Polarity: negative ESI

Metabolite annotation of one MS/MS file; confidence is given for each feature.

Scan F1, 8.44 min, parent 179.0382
**Tall (over 20%)** 179.0385 [C6H11O4S- precursor] 79.9572
**Medium (5 to 20%)** 99.0816 [C6H11O- (SO3 lost)] 80.9651 [HO3S- (C6H10O lost)]
**Short (up to 5%)** 115.0767
Interpretation: Ion C6H11O4S-, likely [M-H]- of C6H12O4S; structure open.
Possible structures for C6H12O4S [M-H]- (probability): [(E)-hex-1-enyl] hydrogen sulfate, CCCCC=COS(=O)(=O)O: 0.14; 4-methyl-2-oxopentane-1-sulfonic acid, CC(C)CC(=O)CS(=O)(=O)O: 0.04; something else: 0.82

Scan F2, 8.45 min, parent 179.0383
**Tall (over 20%)** 179.0384 [C6H11O4S- precursor] 79.9573
**Medium (5 to 20%)** 99.0815 [C6H11O- (SO3 lost)] 80.9651 [HO3S- (C6H10O lost)]
Interpretation: Ion C6H11O4S-, likely [M-H]- of C6H12O4S; structure open.
Possible structures for C6H12O4S [M-H]- (probability): [(E)-hex-1-enyl] hydrogen sulfate, CCCCC=COS(=O)(=O)O: 0.14; 4-methyl-2-oxopentane-1-sulfonic acid, CC(C)CC(=O)CS(=O)(=O)O: 0.04; something else: 0.82

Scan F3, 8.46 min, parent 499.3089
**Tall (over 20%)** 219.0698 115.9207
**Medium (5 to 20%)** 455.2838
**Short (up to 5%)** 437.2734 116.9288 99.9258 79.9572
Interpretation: Unknown.

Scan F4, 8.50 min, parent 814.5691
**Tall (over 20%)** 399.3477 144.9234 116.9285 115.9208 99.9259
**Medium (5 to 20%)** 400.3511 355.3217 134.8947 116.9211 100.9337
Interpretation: No confident match or formula.

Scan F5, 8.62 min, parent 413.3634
**Tall (over 20%)** 413.3638 [C25H49O4- precursor]
**Medium (5 to 20%)** 72.9930 [C2HO3-]
**Short (up to 5%)** 337.3484 [C23H45O- (C2H4O3 lost)] 75.0087 [C2H3O3-]
Interpretation: Ion C25H49O4-, likely [M-H]- of C25H50O4; structure open.
Possible structures for C25H50O4 [M-H]- (probability): CCCCCCCCCCCCCCCCCCCCCCC(O)C(O)C(=O)O (in silico): 0.15; CC(C)CCCC(C)CCCC(C)CCCC(C)CCCCC(O)C(O)C(=O)O (in silico): 0.03; something else: 0.82

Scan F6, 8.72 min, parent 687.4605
**Tall (over 20%)** 687.4603 [C37H68O9P- precursor] 391.2257 [C19H36O6P-] 255.2332 [C16H31O2-] 152.9960 [C3H6O5P-] 78.9589 [O3P-]
**Medium (5 to 20%)** 431.2200 [C21H36O7P-] 409.2362 [C19H38O7P-] 295.2280 [C18H31O3-] 96.9601
Interpretation: Lipid PA 34:2;O (C37H69O9P, [M-H]-); chains and positions are not fixed.

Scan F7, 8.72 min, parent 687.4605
**Tall (over 20%)** 687.4598 [C37H68O9P- precursor] 391.2254 [C19H36O6P-] 255.2330 [C16H31O2-] 152.9958 [C3H6O5P-] 78.9590 [O3P-]
**Medium (5 to 20%)** 409.2358 [C19H38O7P-] 295.2275 [C18H31O3-]
Interpretation: Lipid PA 34:2;O (C37H69O9P, [M-H]-); chains and positions are not fixed.

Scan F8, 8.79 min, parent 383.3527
**Tall (over 20%)** 383.3532 [C24H47O3- precursor] 337.3476 [C23H45O- (CH2O2 lost)]
**Short (up to 5%)** 365.3431 335.3322
Interpretation: The ion is C24H47O3-. Likely class: Fatty Acyls.

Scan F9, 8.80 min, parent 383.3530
**Tall (over 20%)** 383.3534 [C24H47O3- precursor] 337.3479 [C23H45O- (CH2O2 lost)]
**Short (up to 5%)** 365.3409 335.3308
Interpretation: The ion is C24H47O3-. Likely class: Fatty Acyls.

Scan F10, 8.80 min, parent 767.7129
**Tall (over 20%)** 383.3532 [C24H47O3-]
**Medium (5 to 20%)** 337.3475 [C23H45O-] 279.2330 [C18H31O2-]
Interpretation: The ion is C48H95O6-. Likely class: Fatty Acyls.

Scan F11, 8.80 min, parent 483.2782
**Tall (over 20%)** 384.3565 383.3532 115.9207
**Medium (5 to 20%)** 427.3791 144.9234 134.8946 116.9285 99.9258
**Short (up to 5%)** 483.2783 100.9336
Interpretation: Unassigned.

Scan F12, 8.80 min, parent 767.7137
**Tall (over 20%)** 383.3534 [C24H47O3-]
**Medium (5 to 20%)** 337.3479 [C23H45O-]
**Short (up to 5%)** 279.2329
Interpretation: The ion is C48H95O6-. Likely class: Fatty Acyls.

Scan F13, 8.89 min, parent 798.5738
**Tall (over 20%)** 752.5687 [C43H78NO9- (CH2O2 lost)]
**Medium (5 to 20%)** 572.5052 [C37H66NO3-] 322.2751 [C20H36NO2-] 179.0560 [C6H11O6-] 119.0348 [C4H7O4-] 101.0243 [C4H5O3-] 89.0243 [C3H5O3-] 71.0135 [C3H3O2-] 59.0135 [C2H3O2-]
**Short (up to 5%)** 113.0243 [C5H5O3-]
Interpretation: The ion is C44H80NO11-.

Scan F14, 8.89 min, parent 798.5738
**Tall (over 20%)** 752.5687 [C43H78NO9- (CH2O2 lost)]
**Medium (5 to 20%)** 572.5056 [C37H66NO3-] 119.0348 [C4H7O4-] 101.0244 [C4H5O3-] 89.0243 [C3H5O3-] 71.0137 [C3H3O2-] 59.0135 [C2H3O2-]
Interpretation: The ion is C44H80NO11-.

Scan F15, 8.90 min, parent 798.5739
**Tall (over 20%)** 752.5688 [C43H78NO9- (CH2O2 lost)]
**Medium (5 to 20%)** 572.5054 [C37H66NO3-] 322.2757 [C20H36NO2-] 119.0351 [C4H7O4-] 101.0245 [C4H5O3-] 89.0243 [C3H5O3-] 71.0136 [C3H3O2-] 59.0135 [C2H3O2-]
**Short (up to 5%)** 196.8949 113.0247 [C5H5O3-]
Interpretation: The ion is C44H80NO11-.

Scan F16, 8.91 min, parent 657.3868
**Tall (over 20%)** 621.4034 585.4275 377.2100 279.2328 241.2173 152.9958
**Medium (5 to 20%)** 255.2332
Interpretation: No annotation.

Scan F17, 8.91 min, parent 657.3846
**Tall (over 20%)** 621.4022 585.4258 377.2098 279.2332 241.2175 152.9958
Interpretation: Unassigned.

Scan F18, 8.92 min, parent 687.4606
**Tall (over 20%)** 687.4611 [C37H68O9P- precursor] 391.2259 [C19H36O6P-] 255.2332 [C16H31O2-] 152.9960 [C3H6O5P-] 78.9589 [O3P-]
**Medium (5 to 20%)** 431.2204 [C21H36O7P-] 409.2362 [C19H38O7P-] 295.2279 [C18H31O3-] 96.9696 [H2O4P-] 61.9880
Interpretation: Lipid PA 34:2;O (C37H69O9P, [M-H]-); chains and positions are not fixed.

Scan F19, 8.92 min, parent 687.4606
**Tall (over 20%)** 687.4612 [C37H68O9P- precursor] 391.2258 [C19H36O6P-] 255.2332 [C16H31O2-] 152.9959 [C3H6O5P-] 78.9589 [O3P-]
**Medium (5 to 20%)** 431.2200 [C21H36O7P-] 409.2361 [C19H38O7P-] 295.2280 [C18H31O3-] 61.9880
**Short (up to 5%)** 277.2178 [C18H29O2-]
Interpretation: The ion is C37H68O9P-. Likely class: Glycerophospholipids.

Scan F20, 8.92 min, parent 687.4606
**Tall (over 20%)** 687.4616 [C37H68O9P- precursor] 255.2331 [C16H31O2-] 152.9959 [C3H6O5P-]
**Medium (5 to 20%)** 431.2203 [C21H36O7P-] 409.2359 [C19H38O7P-] 391.2257 [C19H36O6P-] 295.2279 [C18H31O3-] 78.9589 [O3P-]
Interpretation: The ion is C37H68O9P-. Likely class: Glycerophospholipids.

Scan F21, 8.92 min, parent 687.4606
**Tall (over 20%)** 687.4610 [C37H68O9P- precursor] 391.2256 [C19H36O6P-] 255.2328 [C16H31O2-] 152.9956 [C3H6O5P-] 78.9588 [O3P-]
**Medium (5 to 20%)** 431.2209 [C21H36O7P-] 409.2362 [C19H38O7P-] 295.2277 [C18H31O3-]
Interpretation: The ion is C37H68O9P-. Likely class: Glycerophospholipids.

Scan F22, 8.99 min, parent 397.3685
**Tall (over 20%)** 397.3689 [C25H49O3- precursor] 351.3634 [C24H47O- (CH2O2 lost)]
**Short (up to 5%)** 325.3474 [C22H45O- (C3H4O2 lost)] 323.3321 [C22H43O- (C3H6O2 lost)]
Interpretation: The ion is C25H49O3-. Likely class: Fatty Acyls.

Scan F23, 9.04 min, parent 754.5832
**Tall (over 20%)** 754.5848 [C43H80NO9- precursor]
**Medium (5 to 20%)** 592.5310 [C37H70NO4-] 574.5207 [C37H68NO3-] 119.0349 [C4H7O4-] 113.0244 [C5H5O3-] 101.0244 [C4H5O3-] 89.0243 [C3H5O3-] 71.0136 [C3H3O2-] 59.0134 [C2H3O2-]
**Short (up to 5%)** 179.0560 [C6H11O6-]
Interpretation: The ion is C43H80NO9-. Likely class: Sphingolipids.

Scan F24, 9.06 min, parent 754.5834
**Tall (over 20%)** 754.5848 [C43H80NO9- precursor] 89.0244 [C3H5O3-]
**Medium (5 to 20%)** 592.5312 [C37H70NO4-] 574.5206 [C37H68NO3-] 179.0562 [C6H11O6-] 119.0351 [C4H7O4-] 113.0246 [C5H5O3-] 101.0246 [C4H5O3-] 71.0137 [C3H3O2-] 59.0135 [C2H3O2-]
Interpretation: The ion is C43H80NO9-. Likely class: Sphingolipids.

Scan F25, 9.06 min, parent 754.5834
**Tall (over 20%)** 754.5848 [C43H80NO9- precursor] 89.0243 [C3H5O3-]
**Medium (5 to 20%)** 592.5313 [C37H70NO4-] 574.5206 [C37H68NO3-] 179.0562 [C6H11O6-] 119.0350 [C4H7O4-] 113.0244 [C5H5O3-] 101.0244 [C4H5O3-] 71.0136 [C3H3O2-] 59.0134 [C2H3O2-]
Interpretation: The ion is C43H80NO9-. Likely class: Sphingolipids.

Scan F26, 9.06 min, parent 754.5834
**Tall (over 20%)** 754.5848 [C43H80NO9- precursor]
**Medium (5 to 20%)** 592.5309 [C37H70NO4-] 574.5208 [C37H68NO3-] 119.0349 [C4H7O4-] 113.0244 [C5H5O3-] 101.0244 [C4H5O3-] 89.0243 [C3H5O3-] 71.0136 [C3H3O2-] 59.0134 [C2H3O2-]
**Short (up to 5%)** 179.0561 [C6H11O6-]
Interpretation: The ion is C43H80NO9-. Likely class: Sphingolipids.

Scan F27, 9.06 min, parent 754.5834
**Tall (over 20%)** 754.5850 [C43H80NO9- precursor]
**Medium (5 to 20%)** 592.5312 [C37H70NO4-] 574.5206 [C37H68NO3-] 119.0350 [C4H7O4-] 113.0244 [C5H5O3-] 101.0244 [C4H5O3-] 89.0243 [C3H5O3-] 71.0136 [C3H3O2-] 59.0135 [C2H3O2-]
**Short (up to 5%)** 179.0562 [C6H11O6-]
Interpretation: The ion is C43H80NO9-. Likely class: Sphingolipids.

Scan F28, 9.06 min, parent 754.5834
**Tall (over 20%)** 754.5861 [C43H80NO9- precursor]
**Medium (5 to 20%)** 574.5207 [C37H68NO3-]
**Short (up to 5%)** 592.5314 [C37H70NO4-] 253.2537 [C17H33O-] 179.0562 [C6H11O6-] 119.0349 [C4H7O4-] 113.0244 [C5H5O3-]
Interpretation: The ion is C43H80NO9-. Likely class: Sphingolipids.

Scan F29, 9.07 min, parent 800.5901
**Tall (over 20%)** 754.5852 [C43H80NO9- (CH2O2 lost)] 574.5213 [C37H68NO3-] 89.0244 [C3H5O3-] 71.0137 [C3H3O2-] 59.0135 [C2H3O2-]
**Medium (5 to 20%)** 119.0350 [C4H7O4-] 101.0247 [C4H5O3-]
Interpretation: The ion is C44H82NO11-. Likely class: Sphingolipids.

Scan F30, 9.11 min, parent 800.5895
**Tall (over 20%)** 754.5846 [C43H80NO9- (CH2O2 lost)]
**Medium (5 to 20%)** 574.5208 [C37H68NO3-] 179.0557 [C6H11O6-] 119.0348 [C4H7O4-] 101.0243 [C4H5O3-] 89.0242 [C3H5O3-] 71.0136 [C3H3O2-] 59.0135 [C2H3O2-]
**Short (up to 5%)** 592.5308 [C37H70NO4-] 113.0243 [C5H5O3-]
Interpretation: The ion is C44H82NO11-. Likely class: Sphingolipids.

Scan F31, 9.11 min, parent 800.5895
**Tall (over 20%)** 754.5847 [C43H80NO9- (CH2O2 lost)]
**Medium (5 to 20%)** 574.5209 [C37H68NO3-] 119.0350 [C4H7O4-] 101.0244 [C4H5O3-] 89.0244 [C3H5O3-] 71.0137 [C3H3O2-] 59.0135 [C2H3O2-]
**Short (up to 5%)** 592.5306 179.0565 113.0244 [C5H5O3-]
Interpretation: The ion is C44H82NO11-. Likely class: Sphingolipids.

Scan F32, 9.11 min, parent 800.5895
**Tall (over 20%)** 754.5844 [C43H80NO9- (CH2O2 lost)]
**Medium (5 to 20%)** 574.5214 [C37H68NO3-] 119.0350 [C4H7O4-] 113.0244 [C5H5O3-] 101.0244 [C4H5O3-] 89.0243 [C3H5O3-] 71.0135 [C3H3O2-] 59.0135 [C2H3O2-]
**Short (up to 5%)** 179.0559 [C6H11O6-]
Interpretation: The ion is C44H82NO11-. Likely class: Sphingolipids.

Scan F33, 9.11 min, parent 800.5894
**Tall (over 20%)** 754.5845 [C43H80NO9- (CH2O2 lost)]
**Medium (5 to 20%)** 574.5214 [C37H68NO3-] 119.0351 [C4H7O4-] 101.0246 [C4H5O3-] 89.0244 [C3H5O3-] 71.0136 [C3H3O2-] 59.0135 [C2H3O2-]
**Short (up to 5%)** 253.2532 179.0563 113.0245
Interpretation: The ion is C44H82NO11-. Likely class: Sphingolipids.

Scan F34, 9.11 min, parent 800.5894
**Tall (over 20%)** 754.5845 [C43H80NO9- (CH2O2 lost)]
**Medium (5 to 20%)** 574.5192 [C37H68NO3-] 119.0350 [C4H7O4-] 101.0245 [C4H5O3-] 89.0244 [C3H5O3-] 71.0137 [C3H3O2-] 59.0135 [C2H3O2-]
**Short (up to 5%)** 592.5319 [C37H70NO4-] 179.0559 113.0245
Interpretation: The ion is C44H82NO11-. Likely class: Sphingolipids.

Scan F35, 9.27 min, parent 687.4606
**Tall (over 20%)** 687.4614 [C37H68O9P- precursor] 391.2259 [C19H36O6P-] 255.2332 [C16H31O2-] 152.9959 [C3H6O5P-] 78.9589 [O3P-]
Interpretation: Lipid PA 34:2;O (C37H69O9P, [M-H]-); chains and positions are not fixed.

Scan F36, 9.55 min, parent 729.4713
**Tall (over 20%)** 729.4717 [C39H70O10P- precursor] 255.2332 [C16H31O2-]
**Medium (5 to 20%)** 671.4668 [C37H68O8P- (C2H2O2 lost)] 391.2259 [C19H36O6P-] 279.2330 [C18H31O2-] 152.9958 [C3H6O5P-] 136.9645 [C2H2O5P-] 78.9588 [O3P-]
**Short (up to 5%)** 415.2253 [C21H36O6P-] 96.9695 [H2O4P-]
Interpretation: Ion C39H70O10P-, likely [M-H]- of C39H71O10P; structure open. Likely class: Glycerophospholipids.
Possible structures for C39H71O10P [M-H]- (probability): CCCCCC=CCC=CCCCCCCCC(=O)OC(COC(=O)CCCCCCCCCCCCCCC)COP(=O)(O)OCC(=O)O (in silico): 0.20; something else: 0.80

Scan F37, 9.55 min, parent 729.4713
**Tall (over 20%)** 729.4719 [C39H70O10P- precursor] 255.2331 [C16H31O2-]
**Medium (5 to 20%)** 671.4662 [C37H68O8P- (C2H2O2 lost)] 391.2256 [C19H36O6P-] 279.2330 [C18H31O2-] 152.9958 [C3H6O5P-] 136.9645 [C2H2O5P-] 78.9589 [O3P-]
**Short (up to 5%)** 415.2260 [C21H36O6P-] 96.9696 [H2O4P-]
Interpretation: Ion C39H70O10P-, likely [M-H]- of C39H71O10P; structure open. Likely class: Glycerophospholipids.
Possible structures for C39H71O10P [M-H]- (probability): CCCCCC=CCC=CCCCCCCCC(=O)OC(COC(=O)CCCCCCCCCCCCCCC)COP(=O)(O)OCC(=O)O (in silico): 0.20; something else: 0.80

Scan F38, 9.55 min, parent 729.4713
**Tall (over 20%)** 729.4719 [C39H70O10P- precursor] 255.2331 [C16H31O2-]
**Medium (5 to 20%)** 671.4658 [C37H68O8P- (C2H2O2 lost)] 391.2257 [C19H36O6P-] 279.2330 [C18H31O2-] 152.9958 [C3H6O5P-] 136.9645 [C2H2O5P-] 78.9589 [O3P-]
**Short (up to 5%)** 415.2252 [C21H36O6P-] 409.2350
Interpretation: Ion C39H70O10P-, likely [M-H]- of C39H71O10P; structure open. Likely class: Glycerophospholipids.
Possible structures for C39H71O10P [M-H]- (probability): CCCCCC=CCC=CCCCCCCCC(=O)OC(COC(=O)CCCCCCCCCCCCCCC)COP(=O)(O)OCC(=O)O (in silico): 0.20; something else: 0.80
